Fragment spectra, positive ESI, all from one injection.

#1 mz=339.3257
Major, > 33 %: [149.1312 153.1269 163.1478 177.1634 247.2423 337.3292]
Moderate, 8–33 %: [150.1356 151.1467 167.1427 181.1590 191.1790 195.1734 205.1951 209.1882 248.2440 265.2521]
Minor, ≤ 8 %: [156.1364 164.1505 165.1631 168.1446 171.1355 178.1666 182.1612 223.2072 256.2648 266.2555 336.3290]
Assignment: Ion C22H43O2+, likely [M+H]+ of C22H42O2; structure open. Class: Fatty Acyls. Estimated probability 0.95. Elutes at 324 s.
Peak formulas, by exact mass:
- 165.1631: C12H21+
- 167.1427: C11H19O+
- 177.1634: C13H21+
- 181.1590: C12H21O+
- 195.1734: C13H23O+
- 265.2521: C18H33O+ (C4H10O lost)

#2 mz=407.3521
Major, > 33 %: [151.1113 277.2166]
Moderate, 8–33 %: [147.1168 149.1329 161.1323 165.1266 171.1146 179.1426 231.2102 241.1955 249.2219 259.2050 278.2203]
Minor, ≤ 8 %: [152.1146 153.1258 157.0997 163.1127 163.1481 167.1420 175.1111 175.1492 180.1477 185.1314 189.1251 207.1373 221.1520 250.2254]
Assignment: Ion C26H47O3+, likely [M+H]+ of C26H46O3; structure open. Class: Fatty Acyls. Estimated probability 0.98. Elutes at 327 s.
Peak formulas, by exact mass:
- 167.1420: C11H19O+
- 175.1111: C12H15O+
- 179.1426: C12H19O+
- 185.1314: C14H17+
- 207.1373: C13H19O2+
- 231.2102: C17H27+
- 249.2219: C17H29O+

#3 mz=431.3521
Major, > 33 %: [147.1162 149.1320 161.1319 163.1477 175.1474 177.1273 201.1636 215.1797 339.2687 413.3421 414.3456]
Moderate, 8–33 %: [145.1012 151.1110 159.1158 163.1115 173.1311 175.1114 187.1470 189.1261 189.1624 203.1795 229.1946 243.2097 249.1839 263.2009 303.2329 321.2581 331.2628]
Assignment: Level 3: related to the [M+H-H2O]+ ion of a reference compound, COC(=O)CCC(C)C1CCC2C3C(O)CC4CC(O)CCC4(C)C3CCC12C, with +C3H6 (+42.0470 Da). Ion formula C28H47O3+. The formula is firmer than the structure. Elutes at 252 s.
Peak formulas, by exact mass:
- 175.1114: C12H15O+
- 177.1273: C12H17O+
- 187.1470: C14H19+
- 189.1261: C13H17O+
- 201.1636: C15H21+
- 203.1795: C15H23+
- 215.1797: C16H23+
- 229.1946: C17H25+
- 243.2097: C18H27+
- 249.1839: C16H25O2+
- 263.2009: C17H27O2+
- 331.2628: C22H35O2+
- 413.3421: C28H45O2+ (H2O lost)

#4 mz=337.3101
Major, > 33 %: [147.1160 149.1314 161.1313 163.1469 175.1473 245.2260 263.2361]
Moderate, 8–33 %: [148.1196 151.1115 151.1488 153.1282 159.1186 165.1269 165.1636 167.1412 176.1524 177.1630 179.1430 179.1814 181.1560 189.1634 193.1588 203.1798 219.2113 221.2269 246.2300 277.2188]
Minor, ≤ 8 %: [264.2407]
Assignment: Ion C22H41O2+, likely [M+H]+ of C22H40O2; structure open. Class: Fatty Acyls. Estimated probability 0.97. Elutes at 286 s.
Peak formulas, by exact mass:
- 151.1488: C11H19+
- 165.1636: C12H21+
- 177.1630: C13H21+
- 179.1430: C12H19O+
- 193.1588: C13H21O+
- 219.2113: C16H27+
- 221.2269: C16H29+
- 263.2361: C18H31O+ (C4H10O lost)

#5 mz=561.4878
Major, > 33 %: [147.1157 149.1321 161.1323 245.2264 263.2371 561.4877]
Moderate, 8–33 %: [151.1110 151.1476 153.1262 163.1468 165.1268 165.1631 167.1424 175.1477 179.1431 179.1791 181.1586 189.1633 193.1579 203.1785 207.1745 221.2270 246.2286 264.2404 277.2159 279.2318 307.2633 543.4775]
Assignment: Ion formula C36H65O4+; adduct and structure open. Class: Fatty Acyls. Estimated probability 1.00. Elutes at 269 s.
Peak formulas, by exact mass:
- 151.1476: C11H19+
- 165.1631: C12H21+
- 167.1424: C11H19O+
- 179.1431: C12H19O+
- 179.1791: C13H23+
- 181.1586: C12H21O+
- 189.1633: C14H21+
- 193.1579: C13H21O+
- 203.1785: C15H23+
- 207.1745: C14H23O+
- 221.2270: C16H29+
- 245.2264: C18H29+
- 263.2371: C18H31O+
- 279.2318: C18H31O2+
- 307.2633: C20H35O2+
- 543.4775: C36H63O3+ (H2O lost)
- 561.4877: C36H65O4+ (precursor)

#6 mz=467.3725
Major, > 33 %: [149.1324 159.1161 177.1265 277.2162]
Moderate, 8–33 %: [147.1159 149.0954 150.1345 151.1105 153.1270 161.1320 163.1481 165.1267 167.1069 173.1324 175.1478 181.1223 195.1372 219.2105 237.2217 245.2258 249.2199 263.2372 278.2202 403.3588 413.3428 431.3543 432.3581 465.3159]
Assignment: Ion formula probably C28H51O5+. Estimated probability 0.81. Elutes at 304 s.
Peak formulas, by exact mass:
- 149.0954: C10H13O+
- 167.1069: C10H15O2+
- 173.1324: C13H17+
- 177.1265: C12H17O+
- 181.1223: C11H17O2+
- 195.1372: C12H19O2+
- 219.2105: C16H27+
- 237.2217: C16H29O+
- 245.2258: C18H29+
- 249.2199: C17H29O+
- 263.2372: C18H31O+

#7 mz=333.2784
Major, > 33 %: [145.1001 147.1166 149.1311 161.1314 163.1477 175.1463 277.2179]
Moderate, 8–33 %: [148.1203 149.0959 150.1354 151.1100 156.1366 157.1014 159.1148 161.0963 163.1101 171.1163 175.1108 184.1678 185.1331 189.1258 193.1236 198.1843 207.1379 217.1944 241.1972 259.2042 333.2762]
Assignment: Ion formula C22H37O2+; adduct and structure open. Estimated probability 0.95. Elutes at 315 s.
Peak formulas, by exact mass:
- 149.0959: C10H13O+
- 157.1014: C12H13+
- 161.0963: C11H13O+
- 171.1163: C13H15+
- 175.1108: C12H15O+
- 207.1379: C13H19O2+
- 217.1944: C16H25+
- 259.2042: C18H27O+ (C4H10O lost)
- 333.2762: C22H37O2+ (precursor)

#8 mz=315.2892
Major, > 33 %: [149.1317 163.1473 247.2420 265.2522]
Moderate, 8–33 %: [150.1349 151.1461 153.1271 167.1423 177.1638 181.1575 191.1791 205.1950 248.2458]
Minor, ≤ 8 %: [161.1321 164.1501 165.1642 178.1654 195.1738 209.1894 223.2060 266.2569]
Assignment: Ion C19H39O3+, likely [M+H]+ of C19H38O3; structure open. Class: Fatty Acyls. Estimated probability 0.99. Elutes at 263 s.
Peak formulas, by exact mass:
- 165.1642: C12H21+
- 167.1423: C11H19O+
- 247.2420: C18H31+ (CH8O3 lost)
- 265.2522: C18H33O+ (CH6O2 lost)

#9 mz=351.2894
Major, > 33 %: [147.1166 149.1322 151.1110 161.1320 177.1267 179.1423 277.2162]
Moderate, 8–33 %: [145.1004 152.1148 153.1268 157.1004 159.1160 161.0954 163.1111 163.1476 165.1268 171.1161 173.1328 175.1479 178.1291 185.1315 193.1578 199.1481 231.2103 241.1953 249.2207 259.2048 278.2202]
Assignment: Ion formula probably C22H39O3+. Estimated probability 0.84. Elutes at 298 s.
Peak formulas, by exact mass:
- 157.1004: C12H13+
- 161.0954: C11H13O+
- 171.1161: C13H15+
- 173.1328: C13H17+
- 177.1267: C12H17O+
- 179.1423: C12H19O+
- 185.1315: C14H17+
- 193.1578: C13H21O+
- 231.2103: C17H27+
- 249.2207: C17H29O+

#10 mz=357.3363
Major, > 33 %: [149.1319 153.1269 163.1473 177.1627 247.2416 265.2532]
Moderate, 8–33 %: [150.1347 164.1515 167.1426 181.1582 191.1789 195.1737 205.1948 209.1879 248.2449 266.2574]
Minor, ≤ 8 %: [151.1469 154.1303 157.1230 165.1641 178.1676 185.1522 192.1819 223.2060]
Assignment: Ion C22H45O3+, likely [M+H]+ of C22H44O3; structure open. Class: Fatty Acyls. Estimated probability 0.99. Elutes at 324 s.
Peak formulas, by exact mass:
- 151.1469: C11H19+
- 165.1641: C12H21+
- 167.1426: C11H19O+
- 177.1627: C13H21+
- 181.1582: C12H21O+
- 191.1789: C14H23+
- 195.1737: C13H23O+

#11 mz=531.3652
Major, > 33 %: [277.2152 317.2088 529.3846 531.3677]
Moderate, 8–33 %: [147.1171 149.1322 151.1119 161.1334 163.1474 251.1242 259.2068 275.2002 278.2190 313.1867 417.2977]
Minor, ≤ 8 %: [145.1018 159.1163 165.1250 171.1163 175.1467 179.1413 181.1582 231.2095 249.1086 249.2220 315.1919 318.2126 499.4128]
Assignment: Ion C30H52NaO6+, likely [M+Na]+ of C30H52O6; structure open. Estimated probability 0.94. Elutes at 349 s.
Peak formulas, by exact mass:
- 171.1163: C13H15+
- 179.1413: C10H20NaO+
- 181.1582: C12H21O+
- 231.2095: C17H27+
- 249.1086: C12H18NaO4+
- 249.2220: C17H29O+
- 251.1242: C12H20NaO4+
- 275.2002: C18H27O2+
- 315.1919: C18H28NaO3+
- 317.2088: C18H30NaO3+
- 531.3677: C30H52NaO6+ (precursor)

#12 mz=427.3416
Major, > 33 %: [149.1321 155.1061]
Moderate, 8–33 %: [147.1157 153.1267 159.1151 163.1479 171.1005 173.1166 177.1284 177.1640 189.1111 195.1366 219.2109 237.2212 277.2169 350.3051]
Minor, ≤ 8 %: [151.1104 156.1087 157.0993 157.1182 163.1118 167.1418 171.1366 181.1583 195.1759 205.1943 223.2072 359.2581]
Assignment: Ion formula probably C25H47O5+. Estimated probability 0.57. Elutes at 270 s.
Peak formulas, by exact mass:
- 155.1061: C9H15O2+
- 167.1418: C11H19O+
- 171.1005: C9H15O3+
- 173.1166: C9H17O3+
- 177.1640: C13H21+
- 181.1583: C12H21O+
- 189.1111: C9H17O4+
- 195.1366: C12H19O2+
- 205.1943: C15H25+
- 219.2109: C16H27+
- 237.2212: C16H29O+

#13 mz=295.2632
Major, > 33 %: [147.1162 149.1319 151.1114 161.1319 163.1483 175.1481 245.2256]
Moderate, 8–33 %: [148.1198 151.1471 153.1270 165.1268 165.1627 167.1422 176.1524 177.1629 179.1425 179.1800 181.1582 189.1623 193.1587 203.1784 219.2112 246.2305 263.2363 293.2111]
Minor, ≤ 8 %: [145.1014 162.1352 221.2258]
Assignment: Ion C19H35O2+, likely [M+H]+ of C19H34O2; structure open. Class: Fatty Acyls. Estimated probability 0.93. Elutes at 237 s.
Peak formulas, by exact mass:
- 151.1471: C11H19+
- 165.1627: C12H21+
- 167.1422: C11H19O+
- 177.1629: C13H21+
- 179.1425: C12H19O+
- 179.1800: C13H23+
- 181.1582: C12H21O+
- 193.1587: C13H21O+
- 219.2112: C16H27+ (C3H8O2 lost)
- 221.2258: C16H29+ (C3H6O2 lost)
- 245.2256: C18H29+ (CH6O2 lost)
- 263.2363: C18H31O+ (CH4O lost)

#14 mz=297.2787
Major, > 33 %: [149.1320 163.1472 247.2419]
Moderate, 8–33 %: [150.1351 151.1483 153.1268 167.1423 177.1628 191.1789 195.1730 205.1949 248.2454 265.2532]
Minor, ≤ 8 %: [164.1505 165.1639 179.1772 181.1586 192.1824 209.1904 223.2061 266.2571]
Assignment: Ion C19H37O2+, likely [M+H]+ of C19H36O2; structure open. Class: Fatty Acyls. Estimated probability 0.96. Elutes at 263 s.
Peak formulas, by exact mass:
- 151.1483: C11H19+
- 165.1639: C12H21+
- 167.1423: C11H19O+
- 181.1586: C12H21O+
- 195.1730: C13H23O+
- 209.1904: C14H25O+ (C5H12O lost)
- 223.2061: C15H27O+ (C4H10O lost)
- 247.2419: C18H31+ (CH6O2 lost)
- 265.2532: C18H33O+ (CH4O lost)

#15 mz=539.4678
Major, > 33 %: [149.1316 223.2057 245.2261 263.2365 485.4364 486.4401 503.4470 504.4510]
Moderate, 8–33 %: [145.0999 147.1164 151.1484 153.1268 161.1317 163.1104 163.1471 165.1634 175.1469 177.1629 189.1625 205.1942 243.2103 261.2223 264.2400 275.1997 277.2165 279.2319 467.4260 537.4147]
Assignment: Formula C33H62O5 ([M+H]+), rings plus double bonds: 3. No structure assigned. Elutes at 359 s.
Peak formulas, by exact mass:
- 151.1484: C11H19+
- 165.1634: C12H21+
- 177.1629: C13H21+
- 189.1625: C14H21+
- 205.1942: C15H25+
- 223.2057: C15H27O+
- 243.2103: C18H27+
- 245.2261: C18H29+
- 263.2365: C18H31O+
- 275.1997: C18H27O2+
- 279.2319: C18H31O2+
- 467.4260: C33H55O+ (H8O4 lost)
- 485.4364: C33H57O2+ (3 H2O lost)
- 503.4470: C33H59O3+ (2 H2O lost)

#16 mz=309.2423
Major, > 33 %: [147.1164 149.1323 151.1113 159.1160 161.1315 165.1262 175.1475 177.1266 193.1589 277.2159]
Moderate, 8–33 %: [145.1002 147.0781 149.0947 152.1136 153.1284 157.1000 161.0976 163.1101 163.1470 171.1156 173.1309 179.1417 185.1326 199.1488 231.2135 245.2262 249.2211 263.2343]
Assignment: Ion formula C19H33O3+; adduct and structure open. Class: Fatty Acyls. Estimated probability 1.00. Elutes at 234 s.
Peak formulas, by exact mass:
- 157.1000: C12H13+
- 177.1266: C12H17O+
- 193.1589: C13H21O+
- 245.2262: C18H29+ (CH2O2 + H2O lost)
- 249.2211: C17H29O+ (C2H4O2 lost)

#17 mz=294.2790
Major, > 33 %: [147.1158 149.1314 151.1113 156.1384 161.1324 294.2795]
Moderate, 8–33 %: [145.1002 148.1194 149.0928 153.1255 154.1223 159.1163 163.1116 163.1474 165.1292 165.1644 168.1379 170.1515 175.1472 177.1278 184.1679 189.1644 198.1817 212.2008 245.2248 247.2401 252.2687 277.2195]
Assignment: Ion formula C19H36NO+; adduct and structure open. Estimated probability 0.91. Elutes at 254 s.
Peak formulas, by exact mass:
- 154.1223: C9H16NO+
- 156.1384: C9H18NO+
- 165.1644: C12H21+
- 168.1379: C10H18NO+
- 212.2008: C13H26NO+ (C6H10 lost)
- 245.2248: C18H29+ (CH7NO lost)
- 252.2687: C17H34N+ (C2H2O lost)
- 294.2795: C19H36NO+ (precursor)

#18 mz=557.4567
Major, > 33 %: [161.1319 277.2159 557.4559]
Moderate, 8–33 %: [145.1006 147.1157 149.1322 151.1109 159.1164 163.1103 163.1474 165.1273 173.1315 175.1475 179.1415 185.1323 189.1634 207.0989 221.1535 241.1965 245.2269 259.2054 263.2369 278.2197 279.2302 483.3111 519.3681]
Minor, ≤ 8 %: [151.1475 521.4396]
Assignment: Ion formula C36H61O4+; adduct and structure open. Class: Fatty Acyls. Estimated probability 0.99. Elutes at 258 s.
Peak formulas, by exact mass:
- 151.1475: C11H19+
- 173.1315: C13H17+
- 185.1323: C14H17+
- 189.1634: C14H21+
- 221.1535: C14H21O2+
- 245.2269: C18H29+
- 259.2054: C18H27O+
- 263.2369: C18H31O+
- 279.2302: C18H31O2+
- 557.4559: C36H61O4+ (precursor)

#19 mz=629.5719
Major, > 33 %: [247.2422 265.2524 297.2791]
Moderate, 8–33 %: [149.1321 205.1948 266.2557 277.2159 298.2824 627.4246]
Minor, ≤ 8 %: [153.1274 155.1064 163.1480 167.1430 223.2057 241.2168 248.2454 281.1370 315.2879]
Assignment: Ion formula C38H77O6+; adduct and structure open. Class: Fatty Acyls. Estimated probability 0.99. Elutes at 264 s.
Peak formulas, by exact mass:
- 155.1064: C9H15O2+
- 167.1430: C11H19O+
- 205.1948: C15H25+
- 223.2057: C15H27O+
- 241.2168: C15H29O2+
- 247.2422: C18H31+
- 265.2524: C18H33O+
- 297.2791: C19H37O2+
- 315.2879: C19H39O3+

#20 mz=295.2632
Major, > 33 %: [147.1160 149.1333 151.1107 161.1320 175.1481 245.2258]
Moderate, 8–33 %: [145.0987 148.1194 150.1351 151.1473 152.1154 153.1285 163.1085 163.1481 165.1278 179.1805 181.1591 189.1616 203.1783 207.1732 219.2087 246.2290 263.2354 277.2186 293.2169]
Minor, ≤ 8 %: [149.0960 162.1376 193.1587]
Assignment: Ion C19H35O2+, likely [M+H]+ of C19H34O2; structure open. Class: Fatty Acyls. Estimated probability 0.92. Elutes at 330 s.
Peak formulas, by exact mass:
- 149.0960: C10H13O+
- 151.1473: C11H19+
- 181.1591: C12H21O+
- 193.1587: C13H21O+
- 207.1732: C14H23O+ (C5H12O lost)
- 245.2258: C18H29+ (CH6O2 lost)
- 263.2354: C18H31O+ (CH4O lost)

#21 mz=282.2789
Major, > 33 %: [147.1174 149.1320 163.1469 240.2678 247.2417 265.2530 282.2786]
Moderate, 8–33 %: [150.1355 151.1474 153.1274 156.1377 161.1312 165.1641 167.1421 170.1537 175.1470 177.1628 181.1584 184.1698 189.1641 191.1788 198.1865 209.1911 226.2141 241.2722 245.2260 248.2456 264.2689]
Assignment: Ion C18H36NO+, likely [M+H]+ of C18H35NO; structure open. Estimated probability 0.90. Elutes at 257 s.
Peak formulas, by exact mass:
- 151.1474: C11H19+
- 156.1377: C9H18NO+
- 165.1641: C12H21+
- 167.1421: C11H19O+
- 170.1537: C10H20NO+
- 181.1584: C12H21O+
- 184.1698: C11H22NO+ (C7H14 lost)
- 240.2678: C16H34N+ (C2H2O lost)
- 247.2417: C18H31+ (H2O + NH3 lost)
- 264.2689: C18H34N+ (H2O lost)
- 265.2530: C18H33O+ (NH3 lost)
- 282.2786: C18H36NO+ (precursor)

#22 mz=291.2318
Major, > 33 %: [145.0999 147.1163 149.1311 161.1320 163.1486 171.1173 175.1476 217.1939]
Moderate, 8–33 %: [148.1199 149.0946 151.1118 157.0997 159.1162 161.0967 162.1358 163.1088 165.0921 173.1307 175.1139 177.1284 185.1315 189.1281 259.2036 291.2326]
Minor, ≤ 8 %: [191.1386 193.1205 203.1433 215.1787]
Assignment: Ion formula C19H31O2+; adduct and structure open. Estimated probability 0.99. Elutes at 273 s.
Peak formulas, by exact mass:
- 161.0967: C11H13O+
- 203.1433: C14H19O+ (C5H12O lost)
- 215.1787: C16H23+ (C3H8O2 lost)
- 217.1939: C16H25+ (C3H6O2 lost)
- 291.2326: C19H31O2+ (precursor)

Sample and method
Mass spectrometer: maXis
This injection: material: synthetic acyl ester mixture with fatty acid C18:2; run type: standard; method: LC-MS/MS, maXis Q-ToF, positive mode
Study: Synthetic mixtures of acyl esters
Tags: acyl esters, lipid
